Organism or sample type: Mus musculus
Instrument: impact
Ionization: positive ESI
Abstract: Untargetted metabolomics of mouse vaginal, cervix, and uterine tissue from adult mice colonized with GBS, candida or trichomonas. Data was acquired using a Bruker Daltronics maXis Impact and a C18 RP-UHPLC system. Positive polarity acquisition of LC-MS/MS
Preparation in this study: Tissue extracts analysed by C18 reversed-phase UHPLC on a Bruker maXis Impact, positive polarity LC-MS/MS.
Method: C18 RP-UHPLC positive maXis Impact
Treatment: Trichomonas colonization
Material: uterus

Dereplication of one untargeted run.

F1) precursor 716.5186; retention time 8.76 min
strong (>30%): 576.5062 575.5026 [C37H67O4+] 184.0741 [C5H15NO4P+]
medium (5-30%): 714.4783 577.5076 263.2388 [C18H31O+] 239.2394 85.1023 [C6H13+]
weak (<5%): 714.9795 121.1045 95.0846
-> Composition C39H75NO8P+; not identified further. Class: Glycerophospholipids. (p = 1.00)

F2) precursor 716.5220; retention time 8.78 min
strong (>30%): 576.5081 575.5036 [C37H67O4+] 184.0748 [C5H15NO4P+]
medium (5-30%): 714.4780 577.5121 313.2710 264.2661 239.2382 [C16H31O+] 95.0857 [C7H11+]
weak (<5%): 306.2783 123.1160
-> Composition C39H75NO8P+; not identified further. Class: Glycerophospholipids. (p = 1.00)

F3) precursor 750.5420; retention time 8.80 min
strong (>30%): 387.2903 [C25H39O3+] 361.2735 [C23H37O3+] 184.0742 [C5H15NO4P+]
medium (5-30%): 747.5129 704.4703 610.5237 [C40H68NO3+] 609.5249 390.2770 [C20H41NO4P+] 385.2722 [C18H42O6P+] 362.2765 292.3009 [C20H38N+] 203.1800 [C15H23+] 164.0091 109.1007 [C8H13+]
-> Composition C43H77NO7P+; not identified further. Class: Glycerophospholipids. (p = 0.99)

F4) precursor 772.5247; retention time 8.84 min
strong (>30%): 184.0735
medium (5-30%): 772.5234 [C43H76NNaO7P+ precursor] 769.4891 756.5530 730.4848 [C40H70NNaO7P+] 729.4792 631.5044 628.5361 387.2930 361.2730 226.9546 164.0086 [C2H8NNaO4P+] 120.9674
weak (<5%): 770.4916
-> Composition C43H76NNaO7P+; not identified further. Class: Glycerophospholipids. This ion alone may not settle the call. (p = 0.95)

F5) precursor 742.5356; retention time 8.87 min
strong (>30%): 602.5212 601.5191 [C39H69O4+] 184.0735 [C5H15NO4P+]
medium (5-30%): 703.4637 603.5175 599.5056 [C39H67O4+] 185.0773 164.0090 120.9663
weak (<5%): 704.4642 605.4854 265.2567
-> Composition C41H77NO8P+; not identified further. Class: Glycerophospholipids. (p = 0.99)

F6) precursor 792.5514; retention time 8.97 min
strong (>30%): 652.5347 [C42H70NO4+] 651.5347 184.0732 [C5H15NO4P+]
medium (5-30%): 792.5568 [C45H79NO8P+ precursor] 738.4733 737.4692 653.5436 614.4813 613.4817 606.5512 605.5480 341.3029 185.0770 146.9832
-> Composition C45H79NO8P+; not identified further. Class: Glycerophospholipids. (p = 0.97)

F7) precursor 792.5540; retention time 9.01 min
strong (>30%): 652.5356 651.5328 184.0732 [C5H15NO4P+]
medium (5-30%): 792.5474 [C45H79NO8P+ precursor] 737.4712 653.5364 613.4806 [C32H70O8P+] 605.5454 185.0766 146.9830
weak (<5%): 606.5527 354.2791 341.3044 [C21H41O3+] 95.0845
-> Composition C45H79NO8P+; not identified further. Class: Glycerophospholipids. (p = 0.97)

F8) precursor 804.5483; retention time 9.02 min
strong (>30%): 184.0732
medium (5-30%): 804.5481 746.4780 745.4754 622.4862 621.4843 599.5021 185.0761 146.9817 [C2H5NaO4P+]
-> Composition C44H80NNaO8P+; not identified further. Class: Glycerophospholipids. (p = 0.98)

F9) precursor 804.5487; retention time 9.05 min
strong (>30%): 804.5481 [C44H80NNaO8P+ precursor] 621.4828 184.0732
medium (5-30%): 746.4777 745.4752 622.4843 599.4995 146.9818 [C2H5NaO4P+] 86.0967 [C5H12N+]
weak (<5%): 623.4944 185.0759
-> Composition C44H80NNaO8P+; not identified further. Class: Glycerophospholipids. (p = 0.98)

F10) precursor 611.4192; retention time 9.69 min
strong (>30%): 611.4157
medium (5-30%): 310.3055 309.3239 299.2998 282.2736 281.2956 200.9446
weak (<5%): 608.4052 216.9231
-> Unknown.

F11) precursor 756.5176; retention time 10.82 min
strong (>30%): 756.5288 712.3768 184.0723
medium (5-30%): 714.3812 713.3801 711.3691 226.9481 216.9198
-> No confident match or formula.

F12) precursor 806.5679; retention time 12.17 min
strong (>30%): 806.5681 [C46H81NO8P+ precursor] 747.4948 [C43H72O8P+] 623.5010 184.0740 [C5H15NO4P+] 146.9825
medium (5-30%): 748.4977 624.5027 [C40H66NO4+] 602.5256 601.5197 [C39H69O4+] 226.9505 207.9997 86.0966 [C5H12N+]
weak (<5%): 804.5361 625.5099
-> C46H81NO8P+; most likely C46H80NO8P as [M+H]+. No structure assigned. Class: Glycerophospholipids. (p = 0.91)
